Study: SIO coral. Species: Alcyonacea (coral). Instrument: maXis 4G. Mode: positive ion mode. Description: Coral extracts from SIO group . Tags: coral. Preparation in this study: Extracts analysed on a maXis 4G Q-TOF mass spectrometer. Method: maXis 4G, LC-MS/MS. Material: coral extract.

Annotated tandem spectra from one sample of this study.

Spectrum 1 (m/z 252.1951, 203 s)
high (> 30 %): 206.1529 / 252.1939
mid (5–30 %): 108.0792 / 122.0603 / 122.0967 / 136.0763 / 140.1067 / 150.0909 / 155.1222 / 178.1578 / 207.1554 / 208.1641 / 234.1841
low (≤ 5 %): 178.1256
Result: Ion formula C15H26NO2+; adduct and structure open.
Peaks:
  252.1939 = C15H26NO2+ (precursor)
  234.1841 = C15H24NO+ (loss of H2O)
  206.1529 = C13H20NO+ (loss of C2H6O)
  178.1578 = C12H20N+ (loss of C3H6O2)
  150.0909 = C9H12NO+
  140.1067 = C8H14NO+
  122.0967 = C8H12N+
  122.0603 = C7H8NO+

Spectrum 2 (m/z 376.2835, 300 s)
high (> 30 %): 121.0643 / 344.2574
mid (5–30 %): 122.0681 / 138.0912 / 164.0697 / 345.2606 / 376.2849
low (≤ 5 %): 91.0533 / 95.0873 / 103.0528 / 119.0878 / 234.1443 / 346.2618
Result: C23H38NO3+; most likely C23H37NO3 as [M+H]+. No structure assigned.
Peaks:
  376.2849 = C23H38NO3+ (precursor)
  344.2574 = C22H34NO2+ (loss of CH4O)
  164.0697 = C9H10NO2+
  138.0912 = C8H12NO+
  121.0643 = C8H9O+
Candidates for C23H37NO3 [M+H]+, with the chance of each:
  0.11 CCCCCCCC(CC=CCCC(=O)NCCc1ccc(O)cc1)OC (in silico)
  0.04 N-[2-(4-hydroxyphenyl)ethyl]-14-methoxytetradec-9-enamide, COCCCCC=CCCCCCCCC(=O)NCCc1ccc(O)cc1
  0.85 not listed

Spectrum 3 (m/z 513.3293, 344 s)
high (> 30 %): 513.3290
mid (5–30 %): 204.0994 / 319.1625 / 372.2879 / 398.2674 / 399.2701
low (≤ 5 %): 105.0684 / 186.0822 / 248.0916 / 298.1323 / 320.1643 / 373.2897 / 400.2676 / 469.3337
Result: Ion formula C28H46N2NaO5+; adduct and structure open. This ion alone may not settle the call.
Peaks:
  513.3290 = C28H46N2NaO5+ (precursor)
  400.2676 = C22H37N2NaO3+•
  248.0916 = C13H14NO4+
  204.0994 = C10H15NNaO2+

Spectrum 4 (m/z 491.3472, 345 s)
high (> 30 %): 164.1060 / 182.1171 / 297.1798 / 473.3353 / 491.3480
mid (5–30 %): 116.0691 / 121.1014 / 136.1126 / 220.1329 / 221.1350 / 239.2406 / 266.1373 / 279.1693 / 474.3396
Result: Ion formula C28H47N2O5+; adduct and structure open.
Peaks:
  491.3480 = C28H47N2O5+ (precursor)
  473.3353 = C28H45N2O4+ (loss of H2O)
  297.1798 = C15H25N2O4+
  279.1693 = C15H23N2O3+
  266.1373 = C14H20NO4+
  220.1329 = C13H18NO2+
  182.1171 = C10H16NO2+
  164.1060 = C10H14NO+
  136.1126 = C9H14N+
  121.1014 = C9H13+

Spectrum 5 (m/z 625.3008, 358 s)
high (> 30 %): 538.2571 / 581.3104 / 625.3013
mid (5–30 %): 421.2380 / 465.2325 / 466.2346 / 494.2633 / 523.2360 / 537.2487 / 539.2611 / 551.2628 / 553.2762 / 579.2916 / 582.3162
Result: C36H41N4O6+; most likely C36H40N4O6 as [M+H]+. No structure assigned. Likely class: Tetrapyrroles and derivatives.
Peaks:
  625.3013 = C36H41N4O6+ (precursor)
  581.3104 = C35H41N4O4+ (loss of CO2)
  579.2916 = C35H39N4O4+ (loss of CH2O2)
  553.2762 = C33H37N4O4+ (loss of C3H4O2)
  551.2628 = C33H35N4O4+ (loss of C3H6O2)
  538.2571 = C34H36NO5+ (loss of C2H5N3O)
  537.2487 = C32H33N4O4+ (loss of C4H8O2)
  523.2360 = C33H33NO5+•
  494.2633 = C28H36N3O5+
  465.2325 = C34H29N2+

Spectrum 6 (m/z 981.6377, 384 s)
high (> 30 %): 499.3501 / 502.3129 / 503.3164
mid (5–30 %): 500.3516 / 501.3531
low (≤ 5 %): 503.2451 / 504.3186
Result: Ion formula C54H90N2NaO12+; adduct and structure open. Likely class: Steroids and steroid derivatives.

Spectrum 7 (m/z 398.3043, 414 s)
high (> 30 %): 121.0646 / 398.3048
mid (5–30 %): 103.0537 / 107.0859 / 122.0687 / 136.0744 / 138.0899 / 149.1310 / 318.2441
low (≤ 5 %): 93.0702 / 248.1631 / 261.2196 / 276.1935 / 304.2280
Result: Ion formula C26H40NO2+; adduct and structure open. Likely class: Phenols.
Peaks:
  398.3048 = C26H40NO2+ (precursor)
  276.1935 = C17H26NO2+
  261.2196 = C18H29O+
  248.1631 = C15H22NO2+
  149.1310 = C11H17+
  136.0744 = C8H10NO+
  121.0646 = C8H9O+
  107.0859 = C8H11+
  103.0537 = C8H7+

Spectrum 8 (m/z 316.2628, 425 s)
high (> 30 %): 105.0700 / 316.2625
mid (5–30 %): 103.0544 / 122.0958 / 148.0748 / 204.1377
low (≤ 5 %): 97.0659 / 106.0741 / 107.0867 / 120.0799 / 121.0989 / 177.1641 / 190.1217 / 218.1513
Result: Ion formula C21H34NO+; adduct and structure open. Likely class: Fatty Acyls.
Peaks:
  316.2625 = C21H34NO+ (precursor)
  204.1377 = C13H18NO+
  177.1641 = C13H21+
  148.0748 = C9H10NO+
  122.0958 = C8H12N+
  105.0700 = C8H9+
  103.0544 = C8H7+

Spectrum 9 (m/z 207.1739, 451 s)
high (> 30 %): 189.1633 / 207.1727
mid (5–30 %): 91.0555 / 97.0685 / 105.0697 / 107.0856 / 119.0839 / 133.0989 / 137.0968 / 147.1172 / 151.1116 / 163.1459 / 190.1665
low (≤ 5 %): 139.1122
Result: Ion formula C14H23O+; adduct and structure open. This ion alone may not settle the call.
Peaks:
  207.1727 = C14H23O+ (precursor)
  189.1633 = C14H21+ (loss of H2O)
  151.1116 = C10H15O+ (loss of C4H8)
  147.1172 = C11H15+ (loss of C3H8O)
  139.1122 = C9H15O+ (loss of C5H8)
  107.0856 = C8H11+
  105.0697 = C8H9+

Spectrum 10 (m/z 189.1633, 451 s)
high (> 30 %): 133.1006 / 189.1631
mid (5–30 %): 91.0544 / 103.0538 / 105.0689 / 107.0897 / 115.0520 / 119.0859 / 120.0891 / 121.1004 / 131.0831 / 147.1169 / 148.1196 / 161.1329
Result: Ion formula C14H21+; adduct and structure open. May be an in-source fragment.
Peaks:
  189.1631 = C14H21+ (precursor)
  161.1329 = C12H17+ (loss of C2H4)
  147.1169 = C11H15+ (loss of C3H6)
  133.1006 = C10H13+ (loss of C4H8)
  121.1004 = C9H13+ (loss of C5H8)
  119.0859 = C9H11+ (loss of C5H10)
  105.0689 = C8H9+ (loss of C6H12)
  103.0538 = C8H7+ (loss of C6H14)
  91.0544 = C7H7+ (loss of C7H14)

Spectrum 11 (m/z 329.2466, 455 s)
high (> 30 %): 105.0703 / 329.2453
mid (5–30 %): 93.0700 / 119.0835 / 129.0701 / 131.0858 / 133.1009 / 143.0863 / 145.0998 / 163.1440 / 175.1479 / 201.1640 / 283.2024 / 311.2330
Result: Ion formula C22H33O2+; adduct and structure open.
Peaks:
  329.2453 = C22H33O2+ (precursor)
  201.1640 = C15H21+
  175.1479 = C13H19+
  145.0998 = C11H13+
  133.1009 = C10H13+
  131.0858 = C10H11+
  129.0701 = C10H9+
  105.0703 = C8H9+
  93.0700 = C7H9+

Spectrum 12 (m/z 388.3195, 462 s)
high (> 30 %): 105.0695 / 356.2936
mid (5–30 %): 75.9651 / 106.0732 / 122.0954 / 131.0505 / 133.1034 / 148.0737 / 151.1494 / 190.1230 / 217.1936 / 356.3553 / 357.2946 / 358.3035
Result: Ion formula C25H42NO2+; adduct and structure open.
Peaks:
  356.2936 = C24H38NO+ (loss of CH4O)
  217.1936 = C16H25+
  190.1230 = C12H16NO+
  122.0954 = C8H12N+
  105.0695 = C8H9+
